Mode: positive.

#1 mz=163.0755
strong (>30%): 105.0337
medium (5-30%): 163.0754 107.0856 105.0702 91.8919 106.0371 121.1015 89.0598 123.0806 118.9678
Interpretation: Ion C10H11O2+, likely [M+H]+ of C10H10O2; structure open. RT = 5.7 min.
Ranked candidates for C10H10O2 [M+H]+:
- Benzoylacetone, CC(=O)CC(=O)c1ccccc1 (0.32)
- 1-hexa-1,3,5-triynoxybutan-2-ol, C#CC#CC#COCC(O)CC (0.15)
- 3-oxatricyclo[5.2.1.01,5]dec-8-en-2-ylidenemethanone, O=C=C1OCC2CC3C=CC12C3 (0.15)
- Allyl benzoate, C=CCOC(=O)c1ccccc1 (0.08)
- other (0.30)
Assigned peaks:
- 105.0337 = C7H5O+
- 105.0702 = C8H9+
- 107.0856 = C8H11+
- 163.0754 = C10H11O2+ (precursor)

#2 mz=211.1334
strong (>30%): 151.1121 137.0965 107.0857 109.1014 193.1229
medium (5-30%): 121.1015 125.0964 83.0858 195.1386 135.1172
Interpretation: Composition C12H19O3+; not identified further. RT = 4.1 min.
Assigned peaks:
- 83.0858 = C6H11+
- 107.0857 = C8H11+
- 109.1014 = C8H13+
- 121.1015 = C9H13+
- 125.0964 = C8H13O+
- 135.1172 = C10H15+
- 137.0965 = C9H13O+
- 151.1121 = C10H15O+
- 193.1229 = C12H17O2+

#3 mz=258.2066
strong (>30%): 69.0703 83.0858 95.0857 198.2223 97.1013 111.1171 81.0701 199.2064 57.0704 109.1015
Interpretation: Composition C14H28NO3+; not identified further. RT = 4.6 min.
Assigned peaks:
- 57.0704 = C4H9+
- 69.0703 = C5H9+
- 81.0701 = C6H9+
- 83.0858 = C6H11+
- 95.0857 = C7H11+
- 97.1013 = C7H13+
- 109.1015 = C8H13+
- 111.1171 = C8H15+
- 199.2064 = C13H27O+

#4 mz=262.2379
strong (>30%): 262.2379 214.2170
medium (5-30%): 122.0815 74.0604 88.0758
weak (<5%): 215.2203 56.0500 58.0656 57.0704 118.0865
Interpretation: Composition C14H32NO3+; not identified further. RT = 4.5 min.
Assigned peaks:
- 56.0500 = C3H6N+
- 57.0704 = C4H9+
- 58.0656 = C3H8N+
- 74.0604 = C3H8NO+
- 88.0758 = C4H10NO+
- 118.0865 = C5H12NO2+
- 122.0815 = C4H12NO3+
- 214.2170 = C13H28NO+
- 262.2379 = C14H32NO3+ (precursor)

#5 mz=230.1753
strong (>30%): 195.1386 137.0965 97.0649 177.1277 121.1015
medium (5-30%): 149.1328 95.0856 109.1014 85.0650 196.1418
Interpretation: Composition C12H24NO3+; not identified further. RT = 4.1 min.
Assigned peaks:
- 85.0650 = C5H9O+
- 95.0856 = C7H11+
- 97.0649 = C6H9O+
- 109.1014 = C8H13+
- 121.1015 = C9H13+
- 137.0965 = C9H13O+
- 149.1328 = C11H17+
- 177.1277 = C12H17O+
- 195.1386 = C12H19O2+

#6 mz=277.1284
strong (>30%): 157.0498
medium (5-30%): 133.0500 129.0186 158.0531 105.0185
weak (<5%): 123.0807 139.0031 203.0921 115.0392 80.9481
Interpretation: [M+H]+, C12H20O7, O=C(CC(O)(CC(=O)OCC)C(=O)OCC)OCC, Triethyl citrate [level 2]. RT = 4.5 min.
Assigned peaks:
- 105.0185 = C3H5O4+
- 115.0392 = C5H7O3+
- 129.0186 = C5H5O4+
- 133.0500 = C5H9O4+
- 157.0498 = C7H9O4+
- 203.0921 = C9H15O5+

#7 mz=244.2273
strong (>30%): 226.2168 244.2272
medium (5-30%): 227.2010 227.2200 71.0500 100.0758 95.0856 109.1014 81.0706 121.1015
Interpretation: Composition C14H30NO2+; not identified further. RT = 4.5 min.
Assigned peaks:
- 71.0500 = C4H7O+
- 81.0706 = C6H9+
- 95.0856 = C7H11+
- 109.1014 = C8H13+
- 121.1015 = C9H13+
- 226.2168 = C14H28NO+
- 227.2010 = C14H27O2+
- 244.2272 = C14H30NO2+ (precursor)

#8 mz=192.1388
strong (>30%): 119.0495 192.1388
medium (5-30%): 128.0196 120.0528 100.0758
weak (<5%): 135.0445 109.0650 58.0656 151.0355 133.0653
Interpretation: Composition C12H18NO+; not identified further. RT = 4.8 min.
Assigned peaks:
- 100.0758 = C5H10NO+
- 109.0650 = C7H9O+
- 119.0495 = C8H7O+
- 192.1388 = C12H18NO+ (precursor)

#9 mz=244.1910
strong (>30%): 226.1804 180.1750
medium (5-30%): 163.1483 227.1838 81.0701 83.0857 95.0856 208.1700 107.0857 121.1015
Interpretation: Ion C13H26NO3+, likely [M+H]+ of C13H25NO3; structure open. Likely class: Fatty Acyls. RT = 4.7 min.
Ranked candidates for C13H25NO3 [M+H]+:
- 13-amino-13-oxotridecanoic acid, NC(=O)CCCCCCCCCCCC(=O)O (in silico) (0.21)
- other (0.79)
Assigned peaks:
- 81.0701 = C6H9+
- 83.0857 = C6H11+
- 95.0856 = C7H11+
- 107.0857 = C8H11+
- 121.1015 = C9H13+
- 163.1483 = C12H19+
- 180.1750 = C12H22N+
- 208.1700 = C13H22NO+
- 226.1804 = C13H24NO2+

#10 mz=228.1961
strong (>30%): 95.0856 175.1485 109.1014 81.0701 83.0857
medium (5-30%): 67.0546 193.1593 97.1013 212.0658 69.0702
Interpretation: Composition C13H26NO2+; not identified further. Likely class: Fatty Acyls. RT = 5.3 min.
Assigned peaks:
- 67.0546 = C5H7+
- 69.0702 = C5H9+
- 81.0701 = C6H9+
- 83.0857 = C6H11+
- 95.0856 = C7H11+
- 97.1013 = C7H13+
- 109.1014 = C8H13+
- 175.1485 = C13H19+
- 193.1593 = C13H21O+

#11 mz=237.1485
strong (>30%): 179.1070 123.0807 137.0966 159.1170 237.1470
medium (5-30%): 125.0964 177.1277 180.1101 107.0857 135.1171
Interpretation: Formula only (level 4): ion C14H21O3+; adduct uncertain. RT = 4.3 min.
Assigned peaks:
- 107.0857 = C8H11+
- 123.0807 = C8H11O+
- 125.0964 = C8H13O+
- 135.1171 = C10H15+
- 137.0966 = C9H13O+
- 159.1170 = C12H15+
- 177.1277 = C12H17O+
- 179.1070 = C11H15O2+
- 237.1470 = C14H21O3+ (precursor)

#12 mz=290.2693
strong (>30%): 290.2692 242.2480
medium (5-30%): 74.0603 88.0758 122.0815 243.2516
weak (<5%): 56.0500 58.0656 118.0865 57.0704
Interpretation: Composition C16H36NO3+; not identified further. RT = 5.0 min.
Assigned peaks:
- 56.0500 = C3H6N+
- 57.0704 = C4H9+
- 58.0656 = C3H8N+
- 74.0603 = C3H8NO+
- 88.0758 = C4H10NO+
- 118.0865 = C5H12NO2+
- 122.0815 = C4H12NO3+
- 242.2480 = C15H32NO+
- 290.2692 = C16H36NO3+ (precursor)

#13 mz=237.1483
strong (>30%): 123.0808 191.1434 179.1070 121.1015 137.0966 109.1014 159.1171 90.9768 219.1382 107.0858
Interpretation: Ion C14H21O3+, likely [M+H]+ of C14H20O3; structure open. RT = 5.4 min.
Ranked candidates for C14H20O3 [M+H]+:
- CC(=O)C=C(C)C12OOC(C=C1C)CC2(C)C (0.13)
- CC(=O)C=C(C)C12OC1(C)C1OC1CC2(C)C (0.05)
- CC(=O)C=CC12OC1(C)C1(CCC2(C)C)CO1 (0.03)
- other (0.79)
Assigned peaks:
- 107.0858 = C8H11+
- 109.1014 = C8H13+
- 121.1015 = C9H13+
- 123.0808 = C8H11O+
- 137.0966 = C9H13O+
- 159.1171 = C12H15+
- 179.1070 = C11H15O2+
- 191.1434 = C13H19O+
- 219.1382 = C14H19O2+

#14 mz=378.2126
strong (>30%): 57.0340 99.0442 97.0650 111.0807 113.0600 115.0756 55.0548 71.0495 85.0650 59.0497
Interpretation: Composition C17H32NO8+; not identified further. RT = 5.6 min.
Ranked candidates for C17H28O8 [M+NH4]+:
- C(OCC(COCC1CO1)(COCC1CO1)COCC1CO1)C1CO1 (0.23)
- other (0.77)
Assigned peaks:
- 55.0548 = C4H7+
- 57.0340 = C3H5O+
- 59.0497 = C3H7O+
- 71.0495 = C4H7O+
- 85.0650 = C5H9O+
- 97.0650 = C6H9O+
- 99.0442 = C5H7O2+
- 111.0807 = C7H11O+
- 113.0600 = C6H9O2+
- 115.0756 = C6H11O2+

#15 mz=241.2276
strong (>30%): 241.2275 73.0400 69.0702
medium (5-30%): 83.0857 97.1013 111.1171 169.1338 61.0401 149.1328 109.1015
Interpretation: Best ion formula, uncertain: C14H29N2O+. RT = 4.8 min.
Assigned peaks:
- 69.0702 = C5H9+
- 73.0400 = C2H5N2O+
- 83.0857 = C6H11+
- 97.1013 = C7H13+
- 109.1015 = C8H13+
- 111.1171 = C8H15+
- 149.1328 = C11H17+
- 169.1338 = C9H17N2O+
- 241.2275 = C14H29N2O+ (precursor)

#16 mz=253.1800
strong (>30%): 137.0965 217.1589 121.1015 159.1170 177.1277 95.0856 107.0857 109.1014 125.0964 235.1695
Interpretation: Ion C15H25O3+, likely [M+H]+ of C15H24O3; structure open. RT = 5.5 min.
Assigned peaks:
- 95.0856 = C7H11+
- 107.0857 = C8H11+
- 109.1014 = C8H13+
- 121.1015 = C9H13+
- 125.0964 = C8H13O+
- 137.0965 = C9H13O+
- 159.1170 = C12H15+
- 177.1277 = C12H17O+
- 217.1589 = C15H21O+
- 235.1695 = C15H23O2+

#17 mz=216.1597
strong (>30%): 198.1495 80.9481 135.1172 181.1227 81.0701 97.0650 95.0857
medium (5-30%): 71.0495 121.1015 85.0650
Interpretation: Composition C11H22NO3+; not identified further. RT = 4.1 min.
Assigned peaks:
- 71.0495 = C4H7O+
- 81.0701 = C6H9+
- 85.0650 = C5H9O+
- 95.0857 = C7H11+
- 97.0650 = C6H9O+
- 121.1015 = C9H13+
- 135.1172 = C10H15+
- 181.1227 = C11H17O2+
- 198.1495 = C11H20NO2+

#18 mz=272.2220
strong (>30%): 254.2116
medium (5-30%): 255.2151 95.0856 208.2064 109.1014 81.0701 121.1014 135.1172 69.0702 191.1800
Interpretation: Ion C15H30NO3+, likely [M+H]+ of C15H29NO3; structure open. RT = 5.3 min.
Ranked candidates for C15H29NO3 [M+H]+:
- 15-amino-15-oxopentadecanoic acid, NC(=O)CCCCCCCCCCCCCC(=O)O (in silico) (0.16)
- other (0.84)
Assigned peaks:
- 69.0702 = C5H9+
- 81.0701 = C6H9+
- 95.0856 = C7H11+
- 109.1014 = C8H13+
- 121.1014 = C9H13+
- 135.1172 = C10H15+
- 191.1800 = C14H23+
- 208.2064 = C14H26N+
- 254.2116 = C15H28NO2+

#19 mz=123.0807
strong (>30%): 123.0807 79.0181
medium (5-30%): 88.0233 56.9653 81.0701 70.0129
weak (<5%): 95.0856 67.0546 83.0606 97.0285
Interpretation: Ion C8H11O+, likely [M+H]+ of C8H10O; structure open. RT = 4.1 min.
Assigned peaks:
- 67.0546 = C5H7+
- 79.0181 = C5H3O+
- 81.0701 = C6H9+
- 95.0856 = C7H11+
- 123.0807 = C8H11O+ (precursor)

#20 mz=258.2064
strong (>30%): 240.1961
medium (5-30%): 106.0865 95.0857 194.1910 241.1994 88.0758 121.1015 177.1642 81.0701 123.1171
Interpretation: Ion C14H28NO3+, likely [M+H]+ of C14H27NO3; structure open. RT = 5.1 min.
Ranked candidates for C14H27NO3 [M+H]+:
- 14-amino-14-oxotetradecanoic acid, NC(=O)CCCCCCCCCCCCC(=O)O (in silico) (0.12)
- 14-amino-7-oxotetradecanoic acid, NCCCCCCCC(=O)CCCCCC(=O)O (0.06)
- other (0.82)
Assigned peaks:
- 81.0701 = C6H9+
- 88.0758 = C4H10NO+
- 95.0857 = C7H11+
- 106.0865 = C4H12NO2+
- 121.1015 = C9H13+
- 123.1171 = C9H15+
- 177.1642 = C13H21+
- 194.1910 = C13H24N+
- 240.1961 = C14H26NO2+

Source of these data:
Mass spectrometer: Q Exactive
Run details: run type: blank
Project: Nicotine Feeding Response Metabolomics
